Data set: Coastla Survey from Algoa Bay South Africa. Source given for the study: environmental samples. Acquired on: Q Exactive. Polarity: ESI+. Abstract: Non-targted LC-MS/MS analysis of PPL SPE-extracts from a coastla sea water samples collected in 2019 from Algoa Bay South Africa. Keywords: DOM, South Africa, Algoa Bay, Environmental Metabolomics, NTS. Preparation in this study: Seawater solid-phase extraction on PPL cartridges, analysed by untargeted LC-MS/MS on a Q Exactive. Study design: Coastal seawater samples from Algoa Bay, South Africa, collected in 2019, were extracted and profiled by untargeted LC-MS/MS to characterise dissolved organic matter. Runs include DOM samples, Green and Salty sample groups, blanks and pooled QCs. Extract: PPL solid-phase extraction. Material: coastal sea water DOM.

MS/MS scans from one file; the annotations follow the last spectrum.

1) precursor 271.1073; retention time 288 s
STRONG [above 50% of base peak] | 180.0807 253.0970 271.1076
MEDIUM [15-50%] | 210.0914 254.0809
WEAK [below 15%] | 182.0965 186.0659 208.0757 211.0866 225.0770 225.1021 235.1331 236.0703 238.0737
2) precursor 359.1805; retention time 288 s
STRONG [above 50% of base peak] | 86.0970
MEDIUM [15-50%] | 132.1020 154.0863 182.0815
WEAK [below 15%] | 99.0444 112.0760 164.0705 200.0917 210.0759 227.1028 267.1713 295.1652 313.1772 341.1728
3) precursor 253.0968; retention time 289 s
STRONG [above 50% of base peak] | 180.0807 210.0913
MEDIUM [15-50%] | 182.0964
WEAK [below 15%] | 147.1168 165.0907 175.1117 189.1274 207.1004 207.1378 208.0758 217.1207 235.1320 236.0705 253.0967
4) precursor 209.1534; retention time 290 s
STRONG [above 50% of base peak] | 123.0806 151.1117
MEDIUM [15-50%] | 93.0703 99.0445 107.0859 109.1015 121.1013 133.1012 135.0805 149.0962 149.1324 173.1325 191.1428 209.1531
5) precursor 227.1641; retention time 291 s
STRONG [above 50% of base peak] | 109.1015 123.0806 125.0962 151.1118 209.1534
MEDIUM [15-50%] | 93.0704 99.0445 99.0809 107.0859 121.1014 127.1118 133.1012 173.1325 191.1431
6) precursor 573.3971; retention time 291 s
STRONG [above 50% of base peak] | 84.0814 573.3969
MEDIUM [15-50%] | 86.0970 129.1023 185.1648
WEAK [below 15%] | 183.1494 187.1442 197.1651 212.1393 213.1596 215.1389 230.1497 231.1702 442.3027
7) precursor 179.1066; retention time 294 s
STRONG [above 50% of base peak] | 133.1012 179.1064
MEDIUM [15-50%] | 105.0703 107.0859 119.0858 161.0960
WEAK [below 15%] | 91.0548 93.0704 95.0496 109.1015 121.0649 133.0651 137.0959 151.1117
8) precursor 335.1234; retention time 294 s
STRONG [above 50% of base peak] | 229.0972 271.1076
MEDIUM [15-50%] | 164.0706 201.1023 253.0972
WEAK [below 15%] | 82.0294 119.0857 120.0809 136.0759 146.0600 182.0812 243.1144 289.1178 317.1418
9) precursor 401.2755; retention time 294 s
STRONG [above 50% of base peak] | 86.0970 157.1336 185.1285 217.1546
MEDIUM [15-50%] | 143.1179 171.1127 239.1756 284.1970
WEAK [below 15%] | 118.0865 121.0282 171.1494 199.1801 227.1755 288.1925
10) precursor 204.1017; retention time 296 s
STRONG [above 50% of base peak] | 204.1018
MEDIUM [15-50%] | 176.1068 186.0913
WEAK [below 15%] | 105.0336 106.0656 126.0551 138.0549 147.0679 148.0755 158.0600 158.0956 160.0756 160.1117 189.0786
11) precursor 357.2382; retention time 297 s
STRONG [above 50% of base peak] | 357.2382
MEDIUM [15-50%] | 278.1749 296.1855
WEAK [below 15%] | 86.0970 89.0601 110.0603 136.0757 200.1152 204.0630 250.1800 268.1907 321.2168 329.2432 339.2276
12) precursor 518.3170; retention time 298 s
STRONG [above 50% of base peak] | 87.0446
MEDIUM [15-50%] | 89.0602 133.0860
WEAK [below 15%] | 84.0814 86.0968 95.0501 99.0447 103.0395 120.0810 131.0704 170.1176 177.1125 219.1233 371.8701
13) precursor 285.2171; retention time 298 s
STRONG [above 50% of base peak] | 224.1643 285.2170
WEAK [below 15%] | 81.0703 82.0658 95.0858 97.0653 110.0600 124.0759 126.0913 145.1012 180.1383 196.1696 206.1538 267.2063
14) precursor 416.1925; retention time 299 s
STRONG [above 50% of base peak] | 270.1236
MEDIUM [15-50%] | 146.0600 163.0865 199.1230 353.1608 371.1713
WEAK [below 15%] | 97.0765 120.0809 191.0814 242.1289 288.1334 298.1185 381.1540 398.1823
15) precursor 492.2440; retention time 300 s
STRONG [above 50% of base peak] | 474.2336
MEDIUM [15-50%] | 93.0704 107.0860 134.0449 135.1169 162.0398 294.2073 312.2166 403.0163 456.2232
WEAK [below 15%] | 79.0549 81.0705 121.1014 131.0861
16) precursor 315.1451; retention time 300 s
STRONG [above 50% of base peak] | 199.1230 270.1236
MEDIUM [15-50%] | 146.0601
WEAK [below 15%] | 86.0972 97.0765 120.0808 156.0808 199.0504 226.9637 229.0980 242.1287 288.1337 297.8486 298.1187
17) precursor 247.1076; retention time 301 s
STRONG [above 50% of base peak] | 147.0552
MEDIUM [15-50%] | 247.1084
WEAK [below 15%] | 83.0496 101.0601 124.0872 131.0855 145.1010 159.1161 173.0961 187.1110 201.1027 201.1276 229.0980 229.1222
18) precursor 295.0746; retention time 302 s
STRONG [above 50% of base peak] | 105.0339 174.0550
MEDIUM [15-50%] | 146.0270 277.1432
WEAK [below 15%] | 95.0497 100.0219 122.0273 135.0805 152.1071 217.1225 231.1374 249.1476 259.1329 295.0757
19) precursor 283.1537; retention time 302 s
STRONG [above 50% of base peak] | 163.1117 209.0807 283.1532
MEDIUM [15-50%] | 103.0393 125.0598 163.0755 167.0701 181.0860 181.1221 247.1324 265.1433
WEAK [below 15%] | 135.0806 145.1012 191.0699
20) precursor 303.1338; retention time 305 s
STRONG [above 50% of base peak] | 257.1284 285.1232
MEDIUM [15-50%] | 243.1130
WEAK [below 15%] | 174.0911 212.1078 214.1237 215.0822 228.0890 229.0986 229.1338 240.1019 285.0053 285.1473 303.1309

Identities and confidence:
1 (271.1073): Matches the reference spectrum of 10,11-Dihydro-10,11-dihydroxycarbamazepine. Formula C15H14N2O3, ion [M+H]+, structure c1cccc2c1C(O)C(O)c1ccccc1N2C(N)=O. Regioisomers cannot be ruled out by MS2.
Annotated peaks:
271.1076 C15H15N2O3+ (precursor)
254.0809 C15H12NO3+ (NH3 lost)
253.0970 C15H13N2O2+ (H2O lost)
236.0703 C15H10NO2+ (H2O + NH3 lost)
210.0914 C14H12NO+ (CH3NO2 lost)
208.0757 C14H10NO+ (CH5NO2 lost)
182.0965 C13H12N+ (C2H3NO3 lost)
180.0807 C13H10N+ (C2H5NO3 lost)
2 (359.1805): C16H27N2O7+; most likely C16H26N2O7 as [M+H]+. No structure assigned.
Annotated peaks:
295.1652 C15H23N2O4+ (CH2O2 + H2O lost)
227.1028 C10H15N2O4+
210.0759 C10H12NO4+
200.0917 C9H14NO4+
182.0815 C9H12NO3+
164.0705 C9H10NO2+
154.0863 C8H12NO2+
132.1020 C6H14NO2+
112.0760 C6H10NO+
99.0444 C5H7O2+
86.0970 C5H12N+
3 (253.0968): Composition C15H13N2O2+; not identified further.
Annotated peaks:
253.0967 C15H13N2O2+ (precursor)
210.0913 C14H12NO+ (HNCO lost)
208.0758 C14H10NO+ (CH3NO lost)
182.0964 C13H12N+ (C2HNO2 lost)
180.0807 C13H10N+ (C2H3NO2 lost)
4 (209.1534): Composition C13H21O2+; not identified further. Co-elutes with 5, which gives this ion as a fragment: possibly formed in the source.
Annotated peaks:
209.1531 C13H21O2+ (precursor)
191.1428 C13H19O+ (H2O lost)
173.1325 C13H17+ (2 H2O lost)
151.1117 C10H15O+ (C3H6O lost)
149.1324 C11H17+ (C2H4O2 lost)
149.0962 C10H13O+ (C3H8O lost)
135.0805 C9H11O+ (C4H10O lost)
133.1012 C10H13+ (C3H8O2 lost)
123.0806 C8H11O+ (C5H10O lost)
121.1013 C9H13+ (C4H8O2 lost)
109.1015 C8H13+
107.0859 C8H11+
99.0445 C5H7O2+
93.0703 C7H9+
5 (227.1641): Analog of 7-methylidene-10-oxo-4-propan-2-ylundec-5-enoic acid (C=C(C=CC(CCC(=O)O)C(C)C)CCC(C)=O); mass difference -26.0157, -C2H2. That gives C13H22O3 ([M+H]+). The formula is firmer than the structure.
Annotated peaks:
209.1534 C13H21O2+ (H2O lost)
191.1431 C13H19O+ (2 H2O lost)
173.1325 C13H17+ (3 H2O lost)
151.1118 C10H15O+ (C3H8O2 lost)
133.1012 C10H13+ (C3H10O3 lost)
127.1118 C8H15O+
123.0806 C8H11O+
121.1014 C9H13+
109.1015 C8H13+
107.0859 C8H11+
99.0445 C5H7O2+
93.0704 C7H9+
6 (573.3971): C27H53N6O7+; most likely C27H52N6O7 as [M+H]+. No structure assigned.
Annotated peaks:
573.3969 C27H53N6O7+ (precursor)
442.3027 C21H40N5O5+
231.1702 C11H23N2O3+
230.1497 C10H20N3O3+
215.1389 C10H19N2O3+
213.1596 C11H21N2O2+
212.1393 C10H18N3O2+
197.1651 C11H21N2O+
187.1442 C9H19N2O2+
185.1648 C10H21N2O+
183.1494 C10H19N2O+
129.1023 C6H13N2O+
86.0970 C5H12N+
84.0814 C5H10N+
7 (179.1066): Composition C11H15O2+; not identified further.
Annotated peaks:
179.1064 C11H15O2+ (precursor)
161.0960 C11H13O+ (H2O lost)
151.1117 C10H15O+ (CO lost)
137.0959 C9H13O+ (C2H2O lost)
133.1012 C10H13+ (CH2O2 lost)
133.0651 C9H9O+ (C2H6O lost)
121.0649 C8H9O+ (C3H6O lost)
119.0858 C9H11+ (C2H4O2 lost)
109.1015 C8H13+ (C3H2O2 lost)
107.0859 C8H11+ (C3H4O2 lost)
105.0703 C8H9+ (C3H6O2 lost)
95.0496 C6H7O+ (C5H8O lost)
93.0704 C7H9+ (C4H6O2 lost)
91.0548 C7H7+ (C4H8O2 lost)
8 (335.1234): Best ion formula, uncertain: C16H19N2O6+.
Annotated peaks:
271.1076 C15H15N2O3+ (CH2O2 + H2O lost)
253.0972 C15H13N2O2+ (CH6O4 lost)
229.0972 C13H13N2O2+
201.1023 C12H13N2O+
182.0812 C9H12NO3+
164.0706 C9H10NO2+
146.0600 C9H8NO+
9 (401.2755): C19H37N4O5+; most likely C19H36N4O5 as [M+H]+. No structure assigned.
Chance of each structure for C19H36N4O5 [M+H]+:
CC(C)CC(N)C(=O)NC(C)C(=O)NC(C(=O)NC(C(=O)O)C(C)C)C(C)C (in silico) 0.14
CCC(C)C(N)C(=O)NC(C)C(=O)NC(C(=O)NC(C(=O)O)C(C)C)C(C)C (in silico) 0.07
CCC(C)C(NC(=O)C(C)N)C(=O)NC(C(=O)NC(C(=O)O)C(C)C)C(C)C 0.07
not listed 0.72
Annotated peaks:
288.1925 C13H26N3O4+
284.1970 C14H26N3O3+
239.1756 C13H23N2O2+
227.1755 C12H23N2O2+
217.1546 C10H21N2O3+
199.1801 C11H23N2O+
185.1285 C9H17N2O2+
171.1494 C9H19N2O+
171.1127 C8H15N2O2+
157.1336 C8H17N2O+
143.1179 C7H15N2O+
121.0282 C7H5O2+
118.0865 C5H12NO2+
86.0970 C5H12N+
10 (204.1017): Composition C12H14NO2+; not identified further.
Annotated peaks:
204.1018 C12H14NO2+ (precursor)
189.0786 C11H11NO2+•
186.0913 C12H12NO+ (H2O lost)
176.1068 C11H14NO+ (CO lost)
160.1117 C11H14N+ (CO2 lost)
160.0756 C10H10NO+ (C2H4O lost)
158.0600 C10H8NO+ (C2H6O lost)
148.0755 C9H10NO+ (C3H4O lost)
147.0679 C9H9NO+•
138.0549 C7H8NO2+ (C5H6 lost)
126.0551 C6H8NO2+ (C6H6 lost)
106.0656 C7H8N+ (C5H6O2 lost)
105.0336 C7H5O+ (C5H9NO lost)
11 (357.2382): Composition C18H33N2O5+; not identified further.
Annotated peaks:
357.2382 C18H33N2O5+ (precursor)
339.2276 C18H31N2O4+ (H2O lost)
329.2432 C17H33N2O4+ (CO lost)
296.1855 C16H26NO4+ (C2H7NO lost)
278.1749 C16H24NO3+ (C2H9NO2 lost)
268.1907 C15H26NO3+ (C3H7NO2 lost)
250.1800 C15H24NO2+
136.0757 C8H10NO+
110.0603 C6H8NO+
86.0970 C5H12N+
12 (518.3170): C22H48NO12+; most likely C22H44O12 as [M+NH4]+. No structure assigned.
Chance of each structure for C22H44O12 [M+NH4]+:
CC(=O)OCCOCCOCCOCCOCCOCCOCCOCCOCCOCCO (in silico) 0.21
COC(=O)CCOCCOCCOCCOCCOCCOCCOCCOCCOCCO 0.03
not listed 0.76
Annotated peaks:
170.1176 C9H16NO2+
133.0860 C6H13O3+
89.0602 C4H9O2+
87.0446 C4H7O2+
13 (285.2171): Composition C15H29N2O3+; not identified further.
Annotated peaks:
285.2170 C15H29N2O3+ (precursor)
224.1643 C13H22NO2+ (C2H7NO lost)
206.1538 C13H20NO+ (C2H9NO2 lost)
196.1696 C12H22NO+ (C3H7NO2 lost)
180.1383 C11H18NO+
14 (416.1925): C20H26N5O5+; most likely C20H25N5O5 as [M+H]+. No structure assigned.
Annotated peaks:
398.1823 C20H24N5O4+ (H2O lost)
371.1713 C19H23N4O4+ (CH3NO lost)
353.1608 C19H21N4O3+ (CH5NO2 lost)
298.1185 C16H16N3O3+
270.1236 C15H16N3O2+
242.1289 C14H16N3O+
199.1230 C13H15N2+
191.0814 C10H11N2O2+
163.0865 C9H11N2O+
146.0600 C9H8NO+
120.0809 C8H10N+
97.0765 C5H9N2+
15 (492.2440): Formula only (level 4): ion C22H38NO11+; adduct uncertain.
Annotated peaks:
474.2336 C22H36NO10+ (H2O lost)
456.2232 C22H34NO9+ (2 H2O lost)
312.2166 C17H30NO4+
294.2073 C17H28NO3+
162.0398 C5H8NO5+
135.1169 C10H15+
134.0449 C4H8NO4+
131.0861 C10H11+
121.1014 C9H13+
107.0860 C8H11+
93.0704 C7H9+
81.0705 C6H9+
79.0549 C6H7+
16 (315.1451): Best ion formula, uncertain: C16H19N4O3+.
Annotated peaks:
298.1187 C16H16N3O3+ (NH3 lost)
270.1236 C15H16N3O2+ (CH3NO lost)
242.1287 C14H16N3O+ (C2H3NO2 lost)
199.1230 C13H15N2+
199.0504 C11H7N2O2+
156.0808 C11H10N+
146.0601 C9H8NO+
120.0808 C8H10N+
97.0765 C5H9N2+
17 (247.1076): C13H15N2O3+; most likely C13H14N2O3 as [M+H]+. No structure assigned.
Chance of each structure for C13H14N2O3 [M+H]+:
5-(4-oxoquinazolin-3-yl)pentanoic acid, O=C(O)CCCCn1cnc2ccccc2c1=O 0.06
2,2-dimethyl-3-(4-oxoquinazolin-3-yl)propanoic acid, CC(C)(Cn1cnc2ccccc2c1=O)C(=O)O 0.04
not listed 0.90
Annotated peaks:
247.1084 C13H15N2O3+ (precursor)
229.0980 C13H13N2O2+ (H2O lost)
201.1027 C12H13N2O+ (CH2O2 lost)
147.0552 C8H7N2O+
101.0601 C5H9O2+
18 (295.0746): Composition C13H15N2O4S+; not identified further.
Annotated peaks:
295.0757 C13H15N2O4S+ (precursor)
174.0550 C10H8NO2+
146.0270 C5H8NO2S+
135.0805 C9H11O+
122.0273 C3H8NO2S+
105.0339 C7H5O+
100.0219 C4H6NS+
95.0497 C6H7O+
19 (283.1537): C15H23O5+; most likely C15H22O5 as [M+H]+. No structure assigned.
Chance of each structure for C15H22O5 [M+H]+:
artemisinin, CC1CCC2C(C)C(=O)OC3OC4(C)CCC1C32OO4 0.25
CC1CCC2C(C)C(=O)OC23C2OOC(C)(CCC13)O2 0.09
CC1CCC23OOC(C)(O2)C2OC3(C1)C(C)C(=O)C2C 0.06
Pleurospiroketal E, CC1=C2CCC(C)(O)C(O)C2OC12OC(C)(C)CC2=O 0.06
not listed 0.54
Annotated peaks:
283.1532 C15H23O5+ (precursor)
265.1433 C15H21O4+ (H2O lost)
209.0807 C11H13O4+ (C4H10O lost)
181.1221 C11H17O2+
181.0860 C10H13O3+
167.0701 C9H11O3+
163.1117 C11H15O+
163.0755 C10H11O2+
145.1012 C11H13+
135.0806 C9H11O+
125.0598 C7H9O2+
103.0393 C4H7O3+
20 (303.1338): C16H19N2O4+; most likely C16H18N2O4 as [M+H]+. No structure assigned.
Chance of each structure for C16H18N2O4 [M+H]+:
C=CC1=C(C)C(=CC2=C(C)C(CCC(=O)O)C(=O)N2)NC1=O 0.21
C=CC1=C(C)C(=O)NC1=CC1=C(C)C(CCC(=O)O)C(=O)N1 0.21
not listed 0.58
Annotated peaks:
285.1232 C16H17N2O3+ (H2O lost)
257.1284 C15H17N2O2+ (CH2O2 lost)
243.1130 C14H15N2O2+ (C2H4O2 lost)
229.1338 C14H17N2O+ (C2H2O3 lost)
229.0986 C13H13N2O2+ (C3H6O2 lost)
215.0822 C12H11N2O2+ (C4H8O2 lost)
